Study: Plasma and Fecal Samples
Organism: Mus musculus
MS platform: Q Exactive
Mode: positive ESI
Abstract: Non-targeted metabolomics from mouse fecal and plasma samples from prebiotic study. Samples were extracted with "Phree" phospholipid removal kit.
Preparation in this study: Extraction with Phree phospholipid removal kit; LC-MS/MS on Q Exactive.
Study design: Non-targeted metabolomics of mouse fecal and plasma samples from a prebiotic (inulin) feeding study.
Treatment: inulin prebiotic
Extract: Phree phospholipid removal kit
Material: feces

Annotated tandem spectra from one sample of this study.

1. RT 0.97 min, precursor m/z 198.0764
dominant [above 50% of base peak] at m/z 198.0762 [C9H12NO4+ (precursor)].
minor [5-20%] at m/z 114.0553 [C5H8NO2+] 124.0759 [C7H10NO+] 152.0707 [C8H10NO2+] 170.0812 [C8H12NO3+].
trace [below 5%] at m/z 81.0339 [C5H5O+] 84.0452 [C4H6NO+] 84.0815 [C5H10N+] 85.0290 [C4H5O2+] 86.0606 [C4H8NO+] 110.0605 [C6H8NO+] 112.0397 [C5H6NO2+] 116.0709 [C5H10NO2+] 120.0814 [C8H10N+] 124.0396 [C6H6NO2+] 126.0550 [C6H8NO2+] 126.0914 [C7H12NO+] 127.0394 [C6H7O3+] 129.1022 136.0759 [C8H10NO+] 138.0557 [C7H8NO2+] 145.0495 [C6H9O4+] 152.1072 163.0606 180.0652 [C9H10NO3+] 180.1002.
Annotation?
The ion is C9H12NO4+. Estimated probability 1.00.

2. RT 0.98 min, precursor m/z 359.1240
dominant [above 50% of base peak] at m/z 162.0550 [C9H8NO2+] 283.0839 [C16H13NO4+•] 359.1238 [C18H19N2O6+ (precursor)].
major [20-50%] at m/z 84.0814 [C5H10N+] 129.1024 [C6H13N2O+] 137.0598 [C8H9O2+] 282.0758 [C16H12NO4+] 324.0866 [C18H14NO5+] 342.0972 [C18H16NO6+].
minor [5-20%] at m/z 86.0970 [C5H12N+] 154.0863 [C8H12NO2+] 163.0390 [C9H7O3+] 199.1806 265.0732 278.0815 [C17H12NO3+] 280.0970 [C17H14NO3+] 296.0917 [C17H14NO4+] 300.1108 306.0758 [C18H12NO4+] 341.1132 [C18H17N2O5+].
trace [below 5%] at m/z 105.0702 [C8H9+] 122.0967 [C8H12N+] 147.0765 [C5H11N2O3+] 206.0447 [C10H8NO4+] 268.0605 [C15H10NO4+].
Which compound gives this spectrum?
Tentative composition C18H19N2O6+. Estimated probability 0.78.

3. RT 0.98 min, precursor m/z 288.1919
dominant [above 50% of base peak] at m/z 86.0970 [C5H12N+] 185.1650 [C10H21N2O+].
major [20-50%] at m/z 213.1598 [C11H21N2O2+].
minor [5-20%] at m/z 175.1076 [C7H15N2O3+] 189.1234 [C8H17N2O3+].
trace [below 5%] at m/z 130.0864 [C6H12NO2+].
Annotation?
C13H26N3O4+; most likely C13H25N3O4 as [M+H]+. No structure assigned. Class: Polypeptides. Estimated probability 1.00.

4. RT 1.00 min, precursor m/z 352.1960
dominant [above 50% of base peak] at m/z 202.1439 [C10H20NO3+] 334.1859 [C15H28NO7+].
minor [5-20%] at m/z 105.0703 [C8H9+] 120.0810 [C8H10N+] 122.0967 [C8H12N+] 126.0915 [C7H12NO+] 146.0812 [C6H12NO3+] 184.1333 [C10H18NO2+] 190.0500 [C10H8NO3+] 220.1545 [C10H22NO4+] 316.1762 [C15H26NO6+] 352.1950 [C15H30NO8+ (precursor)].
trace [below 5%] at m/z 231.1346 249.1230.
What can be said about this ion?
C15H30NO8+; most likely C15H29NO8 as [M+H]+. No structure assigned. Estimated probability 0.94.

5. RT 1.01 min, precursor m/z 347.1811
dominant [above 50% of base peak] at m/z 186.1125 [C9H16NO3+] 293.1494 [C15H21N2O4+].
major [20-50%] at m/z 150.0914 [C9H12NO+] 311.1600 [C15H23N2O5+] 329.1708 [C15H25N2O6+].
minor [5-20%] at m/z 84.0814 [C5H10N+] 86.0970 [C5H12N+] 116.0709 [C5H10NO2+] 152.1069 [C9H14NO+] 168.1019 [C9H14NO2+] 186.1679 194.0813 204.1232 [C9H18NO4+] 215.1389 [C10H19N2O3+] 347.1841 [C15H27N2O7+ (precursor)].
trace [below 5%] at m/z 196.0969 [C10H14NO3+].
Best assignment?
C15H27N2O7+; most likely C15H26N2O7 as [M+H]+. No structure assigned. Class: Carboxylic acids and derivatives. Estimated probability 0.75.

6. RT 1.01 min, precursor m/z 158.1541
dominant [above 50% of base peak] at m/z 88.0762 [C4H10NO+] 158.1540 [C9H20NO+ (precursor)].
major [20-50%] at m/z 140.1434 [C9H18N+].
minor [5-20%] at m/z 84.0814 [C5H10N+] 98.0605 112.0760 140.0706.
trace [below 5%] at m/z 111.9687 112.1124 [C7H14N+].
Best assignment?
C9H20NO+; most likely C9H19NO as [M+H]+. No structure assigned. Estimated probability 0.94.
Chance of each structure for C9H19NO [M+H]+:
  N-pentylbutanamide, CCCCCNC(=O)CCC: 10%
  other: 90%

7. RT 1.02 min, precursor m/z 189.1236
dominant [above 50% of base peak] at m/z 86.0970 [C5H12N+] 132.1020 [C6H14NO2+].
major [20-50%] at m/z 143.1179 [C7H15N2O+].
trace [below 5%] at m/z 189.1232 [C8H17N2O3+ (precursor)].
What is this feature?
The ion is C8H17N2O3+. Class: Carboxylic acids and derivatives. Possibly formed in the source. Estimated probability 1.00.

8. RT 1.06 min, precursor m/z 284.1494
dominant [above 50% of base peak] at m/z 266.1388 [C14H20NO4+].
major [20-50%] at m/z 105.0703 [C8H9+] 134.0966 [C9H12N+].
minor [5-20%] at m/z 248.1282 [C14H18NO3+] 284.1502 [C14H22NO5+ (precursor)].
trace [below 5%] at m/z 200.1070.
Annotation?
Level 3: related to the [M+H]+ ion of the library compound, OCC(O)C(O)C(O)C(CO)NCCc1ccccc1, with -H2 (-2.0157 Da). Ion C14H22NO5+, neutral C14H21NO5. Most simply two fewer hydrogens (one more ring or double bond), position undetermined. The link is tentative.

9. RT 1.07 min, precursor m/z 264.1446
dominant [above 50% of base peak] at m/z 246.1338 [C11H20NO5+] 264.1452 [C11H22NO6+ (precursor)].
major [20-50%] at m/z 134.0190 158.1177 [C8H16NO2+] 190.0713 [C7H12NO5+] 228.1232 [C11H18NO4+] 246.0713.
minor [5-20%] at m/z 88.0399 [C3H6NO2+] 172.0605 190.0090 216.0609 246.1698.
trace [below 5%] at m/z 97.0291 [C5H5O2+].
What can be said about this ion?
C11H22NO6+; most likely C11H21NO6 as [M+H]+. No structure assigned. Estimated probability 0.78.
Chance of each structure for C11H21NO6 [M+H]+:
  3,4,5,6-tetrahydroxy-N-(3-methylbutyl)oxane-2-carboxamide, CC(C)CCNC(=O)C1OC(O)C(O)C(O)C1O: 51%
  3,4,5,6-tetrahydroxy-N-pentyloxane-2-carboxamide, CCCCCNC(=O)C1OC(O)C(O)C(O)C1O: 3%
  other: 46%

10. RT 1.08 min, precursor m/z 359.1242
dominant [above 50% of base peak] at m/z 129.1024 [C6H13N2O+] 162.0551 [C9H8NO2+] 283.0840 [C16H13NO4+•] 359.1239 [C18H19N2O6+ (precursor)].
major [20-50%] at m/z 84.0814 [C5H10N+] 86.0970 [C5H12N+] 137.0598 [C8H9O2+] 282.0759 [C16H12NO4+] 324.0867 [C18H14NO5+] 342.0974 [C18H16NO6+].
minor [5-20%] at m/z 147.0767 [C5H11N2O3+] 154.0863 [C8H12NO2+] 199.1806 228.1708 265.0736 278.0812 [C17H12NO3+] 280.0971 [C17H14NO3+] 296.0919 [C17H14NO4+] 300.1106 306.0761 [C18H12NO4+] 341.1134 [C18H17N2O5+].
trace [below 5%] at m/z 122.0966 [C8H12N+] 163.0393 [C9H7O3+] 183.1495 206.0448 [C10H8NO4+] 207.0528 268.0608 [C15H10NO4+].
Which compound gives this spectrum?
Tentative composition C18H19N2O6+. Estimated probability 0.78.

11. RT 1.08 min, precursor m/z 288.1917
dominant [above 50% of base peak] at m/z 86.0970 [C5H12N+] 185.1650 [C10H21N2O+].
major [20-50%] at m/z 213.1598 [C11H21N2O2+].
minor [5-20%] at m/z 130.0865 [C6H12NO2+] 189.1234 [C8H17N2O3+].
Annotation?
C13H26N3O4+; most likely C13H25N3O4 as [M+H]+. No structure assigned. Class: Polypeptides. Estimated probability 1.00.

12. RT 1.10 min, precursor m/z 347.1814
dominant [above 50% of base peak] at m/z 186.1126 [C9H16NO3+] 293.1495 [C15H21N2O4+].
major [20-50%] at m/z 150.0914 [C9H12NO+] 311.1601 [C15H23N2O5+] 329.1707 [C15H25N2O6+].
minor [5-20%] at m/z 84.0814 [C5H10N+] 86.0970 [C5H12N+] 105.0657 [C3H9N2O2+] 116.0709 [C5H10NO2+] 152.1070 [C9H14NO+] 168.1019 [C9H14NO2+] 194.0814 204.1231 [C9H18NO4+] 215.1391 [C10H19N2O3+] 216.0981 347.1806 [C15H27N2O7+ (precursor)].
trace [below 5%] at m/z 186.1679.
What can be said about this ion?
C15H27N2O7+; most likely C15H26N2O7 as [M+H]+. No structure assigned. Estimated probability 0.75.

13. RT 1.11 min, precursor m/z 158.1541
dominant [above 50% of base peak] at m/z 88.0762 [C4H10NO+ (*NC(=O)CCC)] 158.1539 [C9H20NO+ (precursor)].
major [20-50%] at m/z 140.1434 [C9H18N+].
minor [5-20%] at m/z 84.0813 [C5H10N+] 112.0760 140.0706.
trace [below 5%] at m/z 98.0605 111.9687.
Identity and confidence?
C9H19NO, [M+H]+, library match (level 2). SMILES CCCCCNC(=O)CCC

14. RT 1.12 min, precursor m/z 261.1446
dominant [above 50% of base peak] at m/z 84.0450 [C4H6NO+] 86.0970 [C5H12N+] 132.1020 [C6H14NO2+] 197.1285 [C10H17N2O2+] 243.1338 [C11H19N2O4+].
major [20-50%] at m/z 162.0761 [C6H12NO4+].
minor [5-20%] at m/z 102.0554 [C4H8NO2+] 129.0660 [C5H9N2O2+] 141.0659 [C6H9N2O2+] 144.0656 [C6H10NO3+] 148.0604 [C5H10NO4+] 225.1236 [C11H17N2O3+] 261.1447 [C11H21N2O5+ (precursor)].
What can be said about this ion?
C11H21N2O5+; most likely C11H20N2O5 as [M+H]+. No structure assigned. Class: Carboxylic acids and derivatives. Estimated probability 0.95.
Chance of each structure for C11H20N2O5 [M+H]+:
  glutamylisoleucine, CCC(C)C(NC(=O)C(N)CCC(=O)O)C(=O)O: 43%
  Glu-Leu, CC(C)CC(NC(=O)C(N)CCC(=O)O)C(=O)O: 3%
  gamma-Glu-Ile, CCC(C)C(NC(=O)CCC(N)C(=O)O)C(=O)O: 3%
  other: 51%

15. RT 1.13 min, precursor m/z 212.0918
dominant [above 50% of base peak] at m/z 184.0969 [C9H14NO3+] 212.0916 [C10H14NO4+ (precursor)].
major [20-50%] at m/z 105.0703 [C8H9+].
minor [5-20%] at m/z 114.0554 [C5H8NO2+] 140.0706 [C7H10NO2+] 166.0860 [C9H12NO2+] 194.0816 [C10H12NO3+] 194.1174.
trace [below 5%] at m/z 120.0810 [C8H10N+] 126.0552 [C6H8NO2+] 195.0765.
What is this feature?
C10H14NO4+; most likely C10H13NO4 as [M+H]+. No structure assigned. Estimated probability 0.73.

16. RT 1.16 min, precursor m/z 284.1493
dominant [above 50% of base peak] at m/z 266.1386 [C14H20NO4+].
major [20-50%] at m/z 105.0703 [C8H9+] 134.0965 [C9H12N+].
minor [5-20%] at m/z 200.1069 248.1281 [C14H18NO3+] 284.1499 [C14H22NO5+ (precursor)].
Annotation?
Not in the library, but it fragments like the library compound (OCC(O)C(O)C(O)C(CO)NCCc1ccccc1) offset by -2.0157 = -H2. Ion C14H22NO5+, neutral C14H21NO5. Probably two fewer hydrogens (one more ring or double bond); the site is not known. The scaffold is a hypothesis.

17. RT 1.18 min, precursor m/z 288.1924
dominant [above 50% of base peak] at m/z 86.0970 [C5H12N+] 185.1650 [C10H21N2O+].
major [20-50%] at m/z 213.1598 [C11H21N2O2+].
minor [5-20%] at m/z 189.1235 [C8H17N2O3+].
trace [below 5%] at m/z 130.0863 [C6H12NO2+].
Which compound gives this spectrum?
C13H26N3O4+; most likely C13H25N3O4 as [M+H]+. No structure assigned. Class: Polypeptides. Estimated probability 1.00.

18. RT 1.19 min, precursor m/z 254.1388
dominant [above 50% of base peak] at m/z 105.0703 [C8H9+] 236.1281 [C13H18NO3+].
minor [5-20%] at m/z 134.0965 [C9H12N+] 237.1597 254.1379 [C13H20NO4+ (precursor)].
Identity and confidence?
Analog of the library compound (OCC(O)C(O)C(O)CNCCc1ccccc1); mass difference -2.0157, -H2. So [M+H]+ of C13H19NO4. Reads as two fewer hydrogens (one more ring or double bond).
